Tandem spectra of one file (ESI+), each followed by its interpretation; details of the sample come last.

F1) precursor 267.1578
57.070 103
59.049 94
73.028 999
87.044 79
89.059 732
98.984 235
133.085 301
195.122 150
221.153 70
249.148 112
Ion formula C15H23O4+; adduct and structure open. (p = 1.00). Retention time: 159 s.
Peaks: 57.070 = C4H9+; 59.049 = C3H7O+; 73.028 = C3H5O2+ (loss of C12H18O2); 87.044 = C4H7O2+ (loss of C11H16O2); 221.153 = C14H21O2+ (loss of CH2O2); 249.148 = C15H21O3+ (loss of H2O)

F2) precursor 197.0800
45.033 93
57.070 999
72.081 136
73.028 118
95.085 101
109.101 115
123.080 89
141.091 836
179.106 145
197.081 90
Ion formula C10H13O4+; adduct and structure open. (p = 1.00). Retention time: 160 s.
Peaks: 45.033 = C2H5O+ (loss of C8H8O3); 57.070 = C4H9+ (loss of C6H4O4); 73.028 = C3H5O2+ (loss of C7H8O2); 95.085 = C7H11+ (loss of C3H2O4); 109.101 = C8H13+ (loss of C2O4); 123.080 = C8H11O+ (loss of C2H2O3); 141.091 = C8H13O2+ (loss of C2O2); 197.081 = C10H13O4+ precursor

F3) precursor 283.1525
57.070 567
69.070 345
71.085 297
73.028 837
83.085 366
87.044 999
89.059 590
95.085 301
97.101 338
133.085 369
Ion C15H23O5+, likely [M+H]+ of C15H22O5; structure open. (p = 0.98). Retention time: 160 s.
Peaks: 57.070 = C4H9+; 69.070 = C5H9+; 71.085 = C5H11+; 73.028 = C3H5O2+; 83.085 = C6H11+; 87.044 = C4H7O2+ (loss of C11H16O3); 89.059 = C4H9O2+ (loss of C11H14O3); 95.085 = C7H11+ (loss of C8H12O5); 97.101 = C7H13+ (loss of C8H10O5)

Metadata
Organism: Archangium primigenium
Acquired on: Orbitrap Fusion
Method: Orbitrap Fusion
Data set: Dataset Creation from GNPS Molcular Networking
Keywords: Archangium
